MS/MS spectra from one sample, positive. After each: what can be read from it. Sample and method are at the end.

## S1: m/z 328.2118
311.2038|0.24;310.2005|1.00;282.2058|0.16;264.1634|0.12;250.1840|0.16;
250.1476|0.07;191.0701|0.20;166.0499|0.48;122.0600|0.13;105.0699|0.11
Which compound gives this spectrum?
Composition C17H30NO5+; not identified further. tR 3.3 min.
Peaks:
m/z 105.0699 C8H9+
m/z 122.0600 C7H8NO+
m/z 166.0499 C8H8NO3+
m/z 282.2058 C16H28NO3+ (CH2O2 lost)
m/z 310.2005 C17H28NO4+ (H2O lost)

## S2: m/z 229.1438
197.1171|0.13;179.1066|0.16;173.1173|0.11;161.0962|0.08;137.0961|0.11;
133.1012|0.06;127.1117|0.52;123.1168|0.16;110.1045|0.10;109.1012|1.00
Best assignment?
Ion C12H21O4+, likely [M+H]+ of C12H20O4; structure open. tR 3.3 min.
Peaks:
m/z 109.1012 C8H13+
m/z 123.1168 C9H15+
m/z 127.1117 C8H15O+
m/z 133.1012 C10H13+ (C2H8O4 lost)
m/z 137.0961 C9H13O+ (C3H8O3 lost)
m/z 161.0962 C11H13O+ (CH8O3 lost)
m/z 173.1173 C9H17O3+ (C3H4O lost)
m/z 179.1066 C11H15O2+ (CH6O2 lost)
m/z 197.1171 C11H17O3+ (CH4O lost)

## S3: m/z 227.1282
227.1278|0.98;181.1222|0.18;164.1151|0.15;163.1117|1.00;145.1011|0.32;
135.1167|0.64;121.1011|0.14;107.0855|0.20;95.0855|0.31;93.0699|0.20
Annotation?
Composition C12H19O4+; not identified further. tR 3.3 min.
Peaks:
m/z 93.0699 C7H9+
m/z 95.0855 C7H11+
m/z 107.0855 C8H11+
m/z 121.1011 C9H13+
m/z 135.1167 C10H15+ (C2H4O4 lost)
m/z 145.1011 C11H13+ (CH6O4 lost)
m/z 163.1117 C11H15O+ (CH2O2 + H2O lost)
m/z 181.1222 C11H17O2+ (CH2O2 lost)
m/z 227.1278 C12H19O4+ precursor

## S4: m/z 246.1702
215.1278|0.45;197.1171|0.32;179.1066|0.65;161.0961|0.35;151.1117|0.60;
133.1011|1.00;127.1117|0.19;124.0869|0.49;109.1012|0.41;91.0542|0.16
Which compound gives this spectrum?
Ion C12H24NO4+, likely [M+NH4]+ of C12H20O4; structure open. tR 3.4 min.
Peaks:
m/z 91.0542 C7H7+
m/z 109.1012 C8H13+
m/z 127.1117 C8H15O+
m/z 133.1011 C10H13+
m/z 151.1117 C10H15O+ (C2H9NO3 lost)
m/z 161.0961 C11H13O+ (CH11NO3 lost)
m/z 179.1066 C11H15O2+ (CH9NO2 lost)
m/z 197.1171 C11H17O3+ (CH7NO lost)
m/z 215.1278 C11H19O4+ (CH5N lost)
Chance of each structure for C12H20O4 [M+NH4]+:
0.06 COC(=O)CCCCCCC1CCC(=O)O1 (in silico)
0.94 not listed

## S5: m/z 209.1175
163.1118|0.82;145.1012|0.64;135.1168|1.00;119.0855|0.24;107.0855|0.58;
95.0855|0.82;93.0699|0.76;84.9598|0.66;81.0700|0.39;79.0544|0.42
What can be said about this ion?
Composition C12H17O3+; not identified further. tR 3.4 min.
Peaks:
m/z 79.0544 C6H7+
m/z 81.0700 C6H9+
m/z 93.0699 C7H9+
m/z 95.0855 C7H11+
m/z 107.0855 C8H11+
m/z 119.0855 C9H11+ (C3H6O3 lost)
m/z 135.1168 C10H15+ (C2H2O3 lost)
m/z 145.1012 C11H13+ (CH2O2 + H2O lost)
m/z 163.1118 C11H15O+ (CH2O2 lost)

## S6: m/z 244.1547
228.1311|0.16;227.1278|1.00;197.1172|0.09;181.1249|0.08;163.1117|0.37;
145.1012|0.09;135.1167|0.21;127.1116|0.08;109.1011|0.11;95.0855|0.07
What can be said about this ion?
Ion C12H22NO4+, likely [M+NH4]+ of C12H18O4; structure open. tR 3.4 min.
Peaks:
m/z 95.0855 C7H11+
m/z 109.1011 C8H13+
m/z 127.1116 C8H15O+
m/z 135.1167 C10H15+
m/z 145.1012 C11H13+ (CH9NO4 lost)
m/z 163.1117 C11H15O+ (CH7NO3 lost)
m/z 197.1172 C11H17O3+ (CH5NO lost)
m/z 227.1278 C12H19O4+ (NH3 lost)

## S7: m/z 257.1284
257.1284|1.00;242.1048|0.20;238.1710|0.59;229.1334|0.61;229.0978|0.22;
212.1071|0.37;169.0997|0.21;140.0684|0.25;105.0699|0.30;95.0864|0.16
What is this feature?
Composition C15H17N2O2+; not identified further. tR 3.4 min.
Peaks:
m/z 95.0864 C7H11+
m/z 105.0699 C8H9+
m/z 212.1071 C14H14NO+ (CH3NO lost)
m/z 229.0978 C13H13N2O2+ (C2H4 lost)
m/z 229.1334 C14H17N2O+ (CO lost)
m/z 242.1048 C14H14N2O2+•
m/z 257.1284 C15H17N2O2+ precursor

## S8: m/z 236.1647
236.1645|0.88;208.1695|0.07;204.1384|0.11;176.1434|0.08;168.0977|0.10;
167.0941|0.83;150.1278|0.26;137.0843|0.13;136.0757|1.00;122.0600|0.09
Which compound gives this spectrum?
Composition C14H22NO2+; not identified further. tR 3.4 min.
Peaks:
m/z 122.0600 C7H8NO+
m/z 136.0757 C8H10NO+
m/z 137.0843 C8H11NO+•
m/z 150.1278 C10H16N+ (C4H6O2 lost)
m/z 167.0941 C9H13NO2+•
m/z 176.1434 C12H18N+ (C2H4O2 lost)
m/z 204.1384 C13H18NO+ (CH4O lost)
m/z 208.1695 C13H22NO+ (CO lost)
m/z 236.1645 C14H22NO2+ precursor

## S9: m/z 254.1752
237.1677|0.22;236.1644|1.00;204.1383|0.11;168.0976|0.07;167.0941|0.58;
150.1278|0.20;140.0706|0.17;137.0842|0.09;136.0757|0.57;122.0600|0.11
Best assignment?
Ion C14H24NO3+, likely [M+H]+ of C14H23NO3; structure open. tR 3.4 min.
Peaks:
m/z 122.0600 C7H8NO+
m/z 136.0757 C8H10NO+
m/z 140.0706 C7H10NO2+
m/z 150.1278 C10H16N+
m/z 167.0941 C9H13NO2+•
m/z 204.1383 C13H18NO+ (CH6O2 lost)
m/z 236.1644 C14H22NO2+ (H2O lost)

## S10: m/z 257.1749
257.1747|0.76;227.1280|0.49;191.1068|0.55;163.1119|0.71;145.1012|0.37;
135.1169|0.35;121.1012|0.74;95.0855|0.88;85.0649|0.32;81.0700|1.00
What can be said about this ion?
Composition C14H25O4+; not identified further. tR 3.5 min.
Peaks:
m/z 81.0700 C6H9+
m/z 85.0649 C5H9O+
m/z 95.0855 C7H11+
m/z 121.1012 C9H13+
m/z 135.1169 C10H15+
m/z 145.1012 C11H13+
m/z 163.1119 C11H15O+ (C3H10O3 lost)
m/z 191.1068 C12H15O2+ (C2H10O2 lost)
m/z 227.1280 C12H19O4+ (C2H6 lost)
m/z 257.1747 C14H25O4+ precursor

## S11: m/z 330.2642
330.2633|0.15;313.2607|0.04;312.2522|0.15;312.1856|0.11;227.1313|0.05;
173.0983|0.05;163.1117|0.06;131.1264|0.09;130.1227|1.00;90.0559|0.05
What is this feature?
Composition C18H36NO4+; not identified further. tR 3.5 min.
Peaks:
m/z 90.0559 C3H8NO2+
m/z 130.1227 C7H16NO+
m/z 163.1117 C11H15O+
m/z 312.2522 C18H34NO3+ (H2O lost)
m/z 330.2633 C18H36NO4+ precursor

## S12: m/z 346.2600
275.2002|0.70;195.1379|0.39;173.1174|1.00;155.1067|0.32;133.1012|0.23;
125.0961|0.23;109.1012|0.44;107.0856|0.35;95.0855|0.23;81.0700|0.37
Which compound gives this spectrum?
Ion C18H36NO5+, likely [M+NH4]+ of C18H32O5; structure open. Likely class: Fatty Acyls. tR 3.6 min.
Peaks:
m/z 81.0700 C6H9+
m/z 95.0855 C7H11+
m/z 107.0856 C8H11+
m/z 109.1012 C8H13+
m/z 125.0961 C8H13O+
m/z 133.1012 C10H13+
m/z 155.1067 C9H15O2+
m/z 173.1174 C9H17O3+
m/z 275.2002 C18H27O2+ (H9NO3 lost)

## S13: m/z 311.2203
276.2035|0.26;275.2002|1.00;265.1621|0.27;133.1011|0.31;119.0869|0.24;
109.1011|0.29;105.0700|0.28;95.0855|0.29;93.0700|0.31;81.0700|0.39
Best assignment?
Composition C18H31O4+; not identified further. tR 3.6 min.
Peaks:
m/z 81.0700 C6H9+
m/z 93.0700 C7H9+
m/z 95.0855 C7H11+
m/z 105.0700 C8H9+
m/z 109.1011 C8H13+
m/z 133.1011 C10H13+
m/z 275.2002 C18H27O2+ (2 H2O lost)

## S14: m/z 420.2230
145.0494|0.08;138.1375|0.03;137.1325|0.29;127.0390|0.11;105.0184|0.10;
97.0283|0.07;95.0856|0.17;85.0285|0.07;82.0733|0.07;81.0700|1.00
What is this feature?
Ion C19H34NO9+, likely [M+NH4]+ of C19H30O9; structure open. tR 3.6 min.
Peaks:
m/z 81.0700 C6H9+
m/z 85.0285 C4H5O2+
m/z 95.0856 C7H11+
m/z 97.0283 C5H5O2+
m/z 105.0184 C3H5O4+
m/z 127.0390 C6H7O3+
m/z 137.1325 C10H17+
m/z 145.0494 C6H9O4+
Chance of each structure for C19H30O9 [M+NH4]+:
0.44 C=CC(C)(CCC=C(C)C)OC1OC(COC(=O)CC(=O)O)C(O)C(O)C1O
0.33 CC(C)=CCCC(C)=CCOC1OC(COC(=O)CC(=O)O)C(O)C(O)C1O
0.23 not listed

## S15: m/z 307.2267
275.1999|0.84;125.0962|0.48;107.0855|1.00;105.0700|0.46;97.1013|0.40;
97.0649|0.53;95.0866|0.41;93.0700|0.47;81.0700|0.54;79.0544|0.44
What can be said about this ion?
Composition C19H31O3+; not identified further. tR 3.6 min.
Peaks:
m/z 79.0544 C6H7+
m/z 81.0700 C6H9+
m/z 93.0700 C7H9+
m/z 95.0866 C7H11+
m/z 97.0649 C6H9O+
m/z 97.1013 C7H13+
m/z 105.0700 C8H9+
m/z 107.0855 C8H11+
m/z 125.0962 C8H13O+
m/z 275.1999 C18H27O2+ (CH4O lost)

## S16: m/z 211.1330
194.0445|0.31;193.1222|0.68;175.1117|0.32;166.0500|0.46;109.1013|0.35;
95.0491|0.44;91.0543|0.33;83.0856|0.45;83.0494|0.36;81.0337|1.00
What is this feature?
Composition C12H19O3+; not identified further. tR 3.6 min.
Peaks:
m/z 81.0337 C5H5O+
m/z 83.0494 C5H7O+
m/z 83.0856 C6H11+
m/z 91.0543 C7H7+
m/z 95.0491 C6H7O+
m/z 109.1013 C8H13+
m/z 175.1117 C12H15O+ (2 H2O lost)
m/z 193.1222 C12H17O2+ (H2O lost)
Chance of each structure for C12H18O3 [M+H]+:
0.28 2-furan-octanoic acid, O=C(O)CCCCCCCc1ccco1
0.72 not listed

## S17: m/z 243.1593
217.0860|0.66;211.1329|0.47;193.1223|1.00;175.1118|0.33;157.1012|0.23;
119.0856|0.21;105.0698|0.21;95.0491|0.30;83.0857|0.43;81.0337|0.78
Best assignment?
Ion C13H23O4+, likely [M+H]+ of C13H22O4; structure open. tR 3.6 min.
Peaks:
m/z 81.0337 C5H5O+
m/z 83.0857 C6H11+
m/z 95.0491 C6H7O+
m/z 105.0698 C8H9+
m/z 119.0856 C9H11+
m/z 157.1012 C12H13+ (CH10O4 lost)
m/z 175.1118 C12H15O+ (CH8O3 lost)
m/z 193.1223 C12H17O2+ (CH6O2 lost)
m/z 211.1329 C12H19O3+ (CH4O lost)

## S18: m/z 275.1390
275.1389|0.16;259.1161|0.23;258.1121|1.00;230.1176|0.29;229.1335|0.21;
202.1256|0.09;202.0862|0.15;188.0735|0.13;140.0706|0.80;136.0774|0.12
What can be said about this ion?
Composition C15H19N2O3+; not identified further. tR 3.6 min.
Peaks:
m/z 140.0706 C7H10NO2+
m/z 202.0862 C12H12NO2+ (C3H7NO lost)
m/z 229.1335 C14H17N2O+ (CH2O2 lost)
m/z 230.1176 C14H16NO2+ (CH3NO lost)
m/z 258.1121 C15H16NO3+ (NH3 lost)
m/z 275.1389 C15H19N2O3+ precursor

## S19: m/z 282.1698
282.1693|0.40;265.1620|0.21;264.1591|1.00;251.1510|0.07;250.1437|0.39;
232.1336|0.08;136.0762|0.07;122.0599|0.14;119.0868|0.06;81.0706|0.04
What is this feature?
Composition C15H24NO4+; not identified further. tR 3.7 min.
Peaks:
m/z 81.0706 C6H9+
m/z 119.0868 C9H11+
m/z 122.0599 C7H8NO+
m/z 136.0762 C8H10NO+
m/z 232.1336 C14H18NO2+ (CH6O2 lost)
m/z 250.1437 C14H20NO3+ (CH4O lost)
m/z 264.1591 C15H22NO3+ (H2O lost)
m/z 282.1693 C15H24NO4+ precursor

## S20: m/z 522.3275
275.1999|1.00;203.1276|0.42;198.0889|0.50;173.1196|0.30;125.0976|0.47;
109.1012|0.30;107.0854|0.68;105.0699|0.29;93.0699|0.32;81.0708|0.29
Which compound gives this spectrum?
Composition C25H48NO10+; not identified further. tR 3.8 min.
Peaks:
m/z 81.0708 C6H9+
m/z 93.0699 C7H9+
m/z 105.0699 C8H9+
m/z 107.0854 C8H11+
m/z 109.1012 C8H13+
m/z 173.1196 C12H15N+•
m/z 198.0889 C10H14O4+•
m/z 203.1276 C10H19O4+
m/z 275.1999 C18H27O2+

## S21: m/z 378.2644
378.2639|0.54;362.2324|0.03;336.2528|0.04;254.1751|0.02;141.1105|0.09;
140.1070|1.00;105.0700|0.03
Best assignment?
Composition C22H36NO4+; not identified further. tR 3.8 min.
Peaks:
m/z 140.1070 C8H14NO+
m/z 378.2639 C22H36NO4+ precursor

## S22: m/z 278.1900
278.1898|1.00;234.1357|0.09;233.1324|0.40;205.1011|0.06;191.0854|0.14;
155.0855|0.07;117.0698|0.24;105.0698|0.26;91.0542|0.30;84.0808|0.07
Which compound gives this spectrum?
[M+H]+ of Amitriptyline (C20H23N); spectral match. c1cccc2c1CCc1ccccc1C2=CCCN(C)C. tR 3.8 min.
Peaks:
m/z 84.0808 C5H10N+
m/z 91.0542 C7H7+ benzyl/tropylium
m/z 105.0698 C8H9+
m/z 117.0698 C9H9+
m/z 155.0855 C12H11+
m/z 191.0854 C15H11+ (C5H13N lost)
m/z 205.1011 C16H13+ from *C=C1c2ccccc2CCc2ccccc21
m/z 233.1324 C18H17+ (C2H7N lost)
m/z 278.1898 C20H24N+ precursor

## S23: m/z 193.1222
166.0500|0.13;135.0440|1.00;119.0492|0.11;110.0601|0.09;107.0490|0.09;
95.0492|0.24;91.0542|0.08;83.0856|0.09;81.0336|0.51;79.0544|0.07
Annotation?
Composition C12H17O2+; not identified further. May be an in-source fragment. tR 3.8 min.
Peaks:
m/z 79.0544 C6H7+
m/z 81.0336 C5H5O+
m/z 83.0856 C6H11+
m/z 91.0542 C7H7+
m/z 95.0492 C6H7O+ (C6H10O lost)
m/z 107.0490 C7H7O+ (C5H10O lost)
m/z 119.0492 C8H7O+ (C4H10O lost)
m/z 135.0440 C8H7O2+ (C4H10 lost)

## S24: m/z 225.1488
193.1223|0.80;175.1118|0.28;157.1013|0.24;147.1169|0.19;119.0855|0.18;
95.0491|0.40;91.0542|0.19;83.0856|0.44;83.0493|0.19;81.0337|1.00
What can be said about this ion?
Ion C13H21O3+, likely [M+H]+ of C13H20O3; structure open. tR 3.9 min.
Peaks:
m/z 81.0337 C5H5O+
m/z 83.0493 C5H7O+
m/z 83.0856 C6H11+
m/z 91.0542 C7H7+
m/z 95.0491 C6H7O+
m/z 119.0855 C9H11+
m/z 147.1169 C11H15+ (C2H6O3 lost)
m/z 157.1013 C12H13+ (CH8O3 lost)
m/z 175.1118 C12H15O+ (CH6O2 lost)
m/z 193.1223 C12H17O2+ (CH4O lost)
Chance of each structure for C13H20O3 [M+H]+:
0.35 methyl 8-(furan-2-yl)octanoate, COC(=O)CCCCCCCc1ccco1
0.65 not listed

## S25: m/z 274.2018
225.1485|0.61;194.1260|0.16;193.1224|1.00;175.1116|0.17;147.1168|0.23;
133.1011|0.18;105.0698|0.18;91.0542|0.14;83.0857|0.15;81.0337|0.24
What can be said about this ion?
Ion C14H28NO4+, likely [M+NH4]+ of C14H24O4; structure open. tR 3.9 min.
Peaks:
m/z 81.0337 C5H5O+
m/z 83.0857 C6H11+
m/z 91.0542 C7H7+
m/z 105.0698 C8H9+
m/z 133.1011 C10H13+
m/z 147.1168 C11H15+
m/z 175.1116 C12H15O+ (C2H13NO3 lost)
m/z 193.1224 C12H17O2+ (C2H11NO2 lost)
m/z 225.1485 C13H21O3+ (CH7NO lost)
Chance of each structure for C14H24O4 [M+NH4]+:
0.21 methyl 7-(2-methoxy-5-oxocyclopentyl)heptanoate, COC(=O)CCCCCCC1C(=O)CCC1OC
0.09 dimethyl (E)-dodec-2-enedioate, COC(=O)C=CCCCCCCCCC(=O)OC
0.70 not listed

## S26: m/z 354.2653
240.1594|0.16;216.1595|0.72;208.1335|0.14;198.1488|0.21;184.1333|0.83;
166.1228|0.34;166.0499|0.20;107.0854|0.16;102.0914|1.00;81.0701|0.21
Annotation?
The ion is best explained as C20H36NO4+. tR 4.0 min.
Peaks:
m/z 81.0701 C6H9+
m/z 102.0914 C5H12NO+
m/z 107.0854 C8H11+
m/z 166.0499 C8H8NO3+
m/z 166.1228 C10H16NO+
m/z 184.1333 C10H18NO2+
m/z 198.1488 C11H20NO2+
m/z 208.1335 C12H18NO2+
m/z 216.1595 C11H22NO3+
m/z 240.1594 C13H22NO3+

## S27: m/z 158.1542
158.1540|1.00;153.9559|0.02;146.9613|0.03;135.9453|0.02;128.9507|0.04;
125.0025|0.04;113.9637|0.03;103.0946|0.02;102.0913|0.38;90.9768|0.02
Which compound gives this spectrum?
Ion C9H20NO+, likely [M+H]+ of C9H19NO; structure open. tR 4.0 min.
Peaks:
m/z 102.0913 C5H12NO+ (C4H8 lost)
m/z 158.1540 C9H20NO+ precursor

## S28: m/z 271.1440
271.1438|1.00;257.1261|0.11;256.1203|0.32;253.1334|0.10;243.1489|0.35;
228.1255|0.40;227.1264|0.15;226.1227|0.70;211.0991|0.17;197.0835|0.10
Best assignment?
Ion C16H19N2O2+, likely [M+H]+ of C16H18N2O2; structure open. tR 4.0 min.
Peaks:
m/z 197.0835 C13H11NO+•
m/z 211.0991 C14H13NO+•
m/z 226.1227 C15H16NO+ (CH3NO lost)
m/z 228.1255 C14H16N2O+•
m/z 243.1489 C15H19N2O+ (CO lost)
m/z 253.1334 C16H17N2O+ (H2O lost)
m/z 256.1203 C15H16N2O2+•
m/z 271.1438 C16H19N2O2+ precursor

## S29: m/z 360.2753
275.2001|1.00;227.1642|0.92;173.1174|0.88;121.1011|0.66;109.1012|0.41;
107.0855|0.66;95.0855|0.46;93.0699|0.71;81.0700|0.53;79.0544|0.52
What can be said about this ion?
Ion C19H38NO5+, likely [M+NH4]+ of C19H34O5; structure open. tR 4.0 min.
Peaks:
m/z 79.0544 C6H7+
m/z 81.0700 C6H9+
m/z 93.0699 C7H9+
m/z 95.0855 C7H11+
m/z 107.0855 C8H11+
m/z 109.1012 C8H13+
m/z 121.1011 C9H13+
m/z 173.1174 C9H17O3+
m/z 227.1642 C13H23O3+
m/z 275.2001 C18H27O2+ (CH11NO3 lost)

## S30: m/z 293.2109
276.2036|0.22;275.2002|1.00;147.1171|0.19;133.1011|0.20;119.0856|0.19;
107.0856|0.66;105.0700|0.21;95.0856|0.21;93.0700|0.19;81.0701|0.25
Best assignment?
Composition C18H29O3+; not identified further. tR 4.1 min.
Peaks:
m/z 81.0701 C6H9+
m/z 93.0700 C7H9+
m/z 95.0856 C7H11+
m/z 105.0700 C8H9+
m/z 107.0856 C8H11+
m/z 119.0856 C9H11+
m/z 133.1011 C10H13+
m/z 147.1171 C11H15+
m/z 275.2002 C18H27O2+ (H2O lost)

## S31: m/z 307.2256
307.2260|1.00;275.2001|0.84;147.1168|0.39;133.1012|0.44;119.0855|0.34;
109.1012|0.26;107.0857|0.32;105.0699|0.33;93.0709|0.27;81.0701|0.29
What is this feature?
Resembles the [M+H-2H2O]+ spectrum of FA 18:2;O3 (m/z 293.2111); the precursor differs by +CH2. Ion formula C19H31O3+. Reads as one more CH2 (methylated form or homolog). The link is tentative. tR 4.1 min.
Peaks:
m/z 81.0701 C6H9+
m/z 93.0709 C7H9+
m/z 105.0699 C8H9+
m/z 107.0857 C8H11+
m/z 109.1012 C8H13+
m/z 119.0855 C9H11+
m/z 133.1012 C10H13+
m/z 147.1168 C11H15+
m/z 275.2001 C18H27O2+ (CH4O lost)
m/z 307.2260 C19H31O3+ precursor

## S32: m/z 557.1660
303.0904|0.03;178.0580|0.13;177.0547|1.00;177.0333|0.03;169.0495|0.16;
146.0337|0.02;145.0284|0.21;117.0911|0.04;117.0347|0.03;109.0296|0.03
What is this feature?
Composition C28H29O12+; not identified further. tR 4.2 min.
Peaks:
m/z 145.0284 C9H5O2+
m/z 169.0495 C8H9O4+
m/z 177.0547 C10H9O3+

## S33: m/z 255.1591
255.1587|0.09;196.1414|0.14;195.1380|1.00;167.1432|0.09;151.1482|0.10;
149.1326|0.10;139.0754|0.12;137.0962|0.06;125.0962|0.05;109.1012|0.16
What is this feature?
Ion C14H23O4+, likely [M+H]+ of C14H22O4; structure open. tR 4.2 min.
Peaks:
m/z 109.1012 C8H13+
m/z 125.0962 C8H13O+
m/z 137.0962 C9H13O+
m/z 139.0754 C8H11O2+
m/z 149.1326 C11H17+
m/z 151.1482 C11H19+
m/z 167.1432 C11H19O+ (C3H4O3 lost)
m/z 195.1380 C12H19O2+ (C2H4O2 lost)
m/z 255.1587 C14H23O4+ precursor

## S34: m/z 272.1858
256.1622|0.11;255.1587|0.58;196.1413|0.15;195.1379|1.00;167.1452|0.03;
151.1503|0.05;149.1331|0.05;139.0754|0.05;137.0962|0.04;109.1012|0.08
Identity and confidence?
Ion C14H26NO4+, likely [M+NH4]+ of C14H22O4; structure open. tR 4.2 min.
Peaks:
m/z 109.1012 C8H13+
m/z 137.0962 C9H13O+
m/z 139.0754 C8H11O2+
m/z 149.1331 C11H17+
m/z 195.1379 C12H19O2+ (C2H7NO2 lost)
m/z 255.1587 C14H23O4+ (NH3 lost)
Chance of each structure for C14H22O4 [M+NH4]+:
0.17 CCC1(C(C)C)OC(=O)C(=C(C)OC(C)=O)C1C
0.06 CC(C)(C)CC(C)(C)C1=CC(=O)OC1CC(=O)O
0.05 CCC1(CC)OC(=O)C(=C(C)OC(C)=O)C1(C)C
0.72 not listed

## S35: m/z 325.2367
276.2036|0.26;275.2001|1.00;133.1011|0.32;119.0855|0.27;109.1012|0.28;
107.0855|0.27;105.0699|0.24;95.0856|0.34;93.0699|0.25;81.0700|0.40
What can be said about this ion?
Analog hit: FA 18:2;O3 | [M+H-H2O]+ | delta +14.0157 | +CH2. That gives C19H33O4+. Suggests one more CH2 (methylated form or homolog). The formula is firmer than the structure. tR 4.2 min.
Peaks:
m/z 81.0700 C6H9+
m/z 93.0699 C7H9+
m/z 95.0856 C7H11+
m/z 105.0699 C8H9+
m/z 107.0855 C8H11+
m/z 109.1012 C8H13+
m/z 119.0855 C9H11+
m/z 133.1011 C10H13+
m/z 275.2001 C18H27O2+ (CH6O2 lost)

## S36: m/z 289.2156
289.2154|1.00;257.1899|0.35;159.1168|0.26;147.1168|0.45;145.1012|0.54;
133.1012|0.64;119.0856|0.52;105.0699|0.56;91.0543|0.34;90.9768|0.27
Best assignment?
Composition C19H29O2+; not identified further. tR 4.2 min.
Peaks:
m/z 91.0543 C7H7+
m/z 105.0699 C8H9+
m/z 119.0856 C9H11+
m/z 133.1012 C10H13+
m/z 145.1012 C11H13+
m/z 147.1168 C11H15+
m/z 159.1168 C12H15+
m/z 257.1899 C18H25O+ (CH4O lost)
m/z 289.2154 C19H29O2+ precursor

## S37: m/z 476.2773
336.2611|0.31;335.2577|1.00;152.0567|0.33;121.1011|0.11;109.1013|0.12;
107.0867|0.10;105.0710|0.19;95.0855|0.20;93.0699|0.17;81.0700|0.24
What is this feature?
lysophosphatidylethanolamine; LPE 18:3; C23H42NO7P; [M+H]+. tR 4.2 min.
Peaks:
m/z 81.0700 C6H9+
m/z 93.0699 C7H9+
m/z 95.0855 C7H11+
m/z 105.0710 C8H9+
m/z 107.0867 C8H11+
m/z 109.1013 C8H13+
m/z 121.1011 C9H13+
m/z 335.2577 C21H35O3+

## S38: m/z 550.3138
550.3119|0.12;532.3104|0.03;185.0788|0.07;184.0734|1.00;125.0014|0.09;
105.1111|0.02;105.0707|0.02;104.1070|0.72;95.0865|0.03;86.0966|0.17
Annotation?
Composition C26H49NO9P+; not identified further. tR 4.2 min.
Peaks:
m/z 86.0966 C5H12N+
m/z 104.1070 C5H14NO+
m/z 184.0734 C5H15NO4P+
m/z 550.3119 C26H49NO9P+ precursor

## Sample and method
Sample origin: Zea mays with Bacillus subtilis
Acquired on: Q-Exactive
Preparation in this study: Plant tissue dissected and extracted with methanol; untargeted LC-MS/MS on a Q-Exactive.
Material: corn plant tissue
Treatment: Bacillus subtilis inoculation
Extract: methanol
Study: Corn-Bacillus Interaction V
Tags: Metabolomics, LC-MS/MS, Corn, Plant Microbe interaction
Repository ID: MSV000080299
